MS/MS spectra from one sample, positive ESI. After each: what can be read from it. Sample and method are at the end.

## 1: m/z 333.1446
170.086 (6), 180.077 (3), 197.068 (3), 198.087 (4), 202.113 (3), 205.107 (4, C9H17O5+ loss of C8H4N2), 210.091 (7, C14H12NO+ loss of C3H9NO4), 211.088 (3), 213.101 (8, C13H13N2O+ loss of C4H8O4), 225.066 (4), 226.075 (7), 228.091 (3), 229.096 (6), 239.089 (3), 240.090 (6), 241.096 (57, C14H13N2O2+ loss of C3H8O3), 242.091 (3), 255.023 (3), 255.117 (21), 256.116 (10), 283.063 (5), 283.108 (70, C16H15N2O3+ loss of CH6O2), 284.116 (15, C16H16N2O3+•), 301.118 (100, C16H17N2O4+ loss of CH4O), 302.123 (10), 315.139 (5), 316.129 (3), 333.149 (9)
Result: Ion C17H21N2O5+, likely [M+H]+ of C17H20N2O5; structure open. Confidence 0.93. tR 210 s.

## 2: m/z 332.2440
80.949 (2), 85.028 (17, C4H5O2+), 113.059 (2, C6H9O2+), 121.018 (3), 144.102 (2, C7H14NO2+ loss of C10H20O3), 145.051 (4), 153.001 (2), 170.062 (3), 171.023 (3), 197.105 (3), 226.108 (3), 227.126 (4), 239.141 (3), 241.096 (2), 247.085 (3), 255.109 (4), 255.158 (4, C14H23O4+ loss of C3H11NO), 257.111 (3), 258.111 (2), 273.101 (3), 283.106 (7), 284.109 (3), 285.132 (4), 297.695 (3), 315.136 (5), 316.132 (5), 317.075 (2), 332.243 (100, C17H34NO5+ (precursor))
Result: [M+H]+ of CAR 10:0;O, C17H33NO5 (rule-based lipid annotation). tR 227 s.

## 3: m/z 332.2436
85.028 (17, C4H5O2+), 86.032 (2), 101.062 (2), 103.033 (1), 105.031 (2), 131.067 (2), 139.041 (1), 140.008 (2), 144.103 (2), 145.050 (6, C6H9O4+ loss of C11H25NO), 155.076 (2), 186.128 (2), 193.040 (2), 205.126 (2), 213.015 (2), 213.081 (2), 246.977 (2), 255.088 (1), 261.149 (2), 270.097 (2), 273.180 (3), 273.926 (2), 274.166 (2), 277.711 (2), 316.117 (2), 325.055 (3), 330.131 (3), 332.244 (100, C17H34NO5+ (precursor))
Result: Level 3: CAR 10:0;O | C17H33NO5 | [M+H]+. tR 233 s.

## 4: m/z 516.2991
121.104 (5), 126.022 (46, C2H8NO3S+), 127.023 (4), 145.103 (5), 171.116 (4), 173.132 (7, C13H17+), 185.132 (8, C14H17+), 197.128 (7), 199.145 (4), 213.166 (6, C13H25S+), 227.144 (6, C16H19O+), 227.183 (5, C14H27S+), 288.126 (5, C13H22NO4S+), 309.255 (6), 319.237 (9), 337.254 (23), 355.265 (15, C21H39O2S+ loss of C5H7NO5), 357.192 (4), 450.276 (5), 456.842 (4), 462.268 (32), 463.267 (16), 480.278 (100, C26H42NO5S+ loss of 2 H2O), 481.281 (35), 482.285 (8), 498.288 (34, C26H44NO6S+ loss of H2O), 499.282 (6), 516.300 (5, C26H46NO7S+ (precursor))
Result: [M+H]+ of C26H45NO7S: taurohyocholic acid, CC(CCC(=O)NCCS(=O)(=O)O)C1CCC2C3C(O)C(O)C4CC(O)CCC4(C)C3CCC12C, or an isomer much like it. Confidence 0.92. tR 245 s.
Possible structures for C26H45NO7S [M+H]+ (probability): taurohyocholic acid, CC(CCC(=O)NCCS(=O)(=O)O)C1CCC2C3C(O)C(O)C4CC(O)CCC4(C)C3CCC12C 0.27; CC(CCC(=O)NCCS(=O)(=O)O)C1CCC2C3CC(O)C4CC(O)CCC4(C)C3CC(O)C12C 0.07; CC(CCC(=O)NCCS(=O)(=O)O)C1CCC2C3(O)CCC4CC(O)CCC4(C)C3CC(O)C12C 0.05; not listed 0.61

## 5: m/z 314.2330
83.087 (3), 85.028 (45, C4H5O2+), 97.064 (2, C6H9O+), 125.141 (2), 127.111 (2, C8H15O+ loss of C9H17NO3), 131.086 (2, C10H11+ loss of C7H21NO4), 136.075 (3, C8H10NO+ loss of C9H22O3), 143.095 (2), 144.102 (5, C7H14NO2+ loss of C10H18O2), 153.049 (2), 153.126 (6, C10H17O+ loss of C7H15NO3), 157.047 (3), 159.088 (5), 163.154 (3), 171.135 (3), 173.038 (3), 200.103 (3), 213.085 (2), 218.120 (2), 227.121 (6), 237.214 (2), 241.146 (3), 255.161 (11), 256.095 (3), 256.158 (3), 299.099 (2), 312.200 (3), 314.233 (100, C17H32NO4+ (precursor))
Result: The ion is C17H32NO4+. Likely class: Fatty Acyls. Confidence 0.96. tR 262 s.

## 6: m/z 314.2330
84.078 (2), 85.028 (32, C4H5O2+), 107.047 (1), 123.116 (1, C9H15+ loss of C8H17NO4), 135.114 (2), 144.103 (2), 146.062 (3), 149.085 (1), 153.127 (9, C10H17O+ loss of C7H15NO3), 157.055 (2), 186.091 (3), 186.111 (2), 210.088 (2), 212.201 (2, C13H26NO+ loss of C4H6O3), 214.102 (2), 215.081 (1), 225.101 (3), 231.111 (3), 255.159 (14, C14H23O4+ loss of C3H9N), 256.093 (2), 269.129 (2), 270.142 (1), 272.095 (1), 272.122 (3), 287.138 (2), 299.140 (3), 300.102 (2), 314.233 (100, C17H32NO4+ (precursor))
Result: acylcarnitine; CAR 10:1; C17H31NO4; [M+H]+. tR 262 s.

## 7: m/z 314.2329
85.028 (27, C4H5O2+), 86.032 (1), 135.117 (1, C10H15+ loss of C7H17NO4), 144.102 (1, C7H14NO2+ loss of C10H18O2), 153.127 (1), 255.160 (8), 256.162 (1), 314.233 (100, C17H32NO4+ (precursor))
Result: acylcarnitine; CAR 10:1; C17H31NO4; [M+H]+. tR 266 s.

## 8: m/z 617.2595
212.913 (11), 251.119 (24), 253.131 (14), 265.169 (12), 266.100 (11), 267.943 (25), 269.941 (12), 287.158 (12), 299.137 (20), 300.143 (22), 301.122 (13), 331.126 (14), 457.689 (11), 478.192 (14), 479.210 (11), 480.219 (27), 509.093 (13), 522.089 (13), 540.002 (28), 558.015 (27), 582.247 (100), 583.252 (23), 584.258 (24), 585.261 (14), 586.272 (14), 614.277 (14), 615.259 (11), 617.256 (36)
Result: Not annotated. tR 268 s.

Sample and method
Species: Homo sapiens
Instrument: maXis 4G
Preparation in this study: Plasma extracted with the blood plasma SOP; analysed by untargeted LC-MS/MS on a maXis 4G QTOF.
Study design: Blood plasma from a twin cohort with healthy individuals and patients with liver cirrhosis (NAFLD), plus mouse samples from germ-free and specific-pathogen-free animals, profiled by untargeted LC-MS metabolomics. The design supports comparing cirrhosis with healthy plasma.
Clinical group: liver cirrhosis
Material: blood plasma
Dataset: Nobel twin study blood plasma
Tags: blood, serum, twins, NAFLD, Cirrhosis
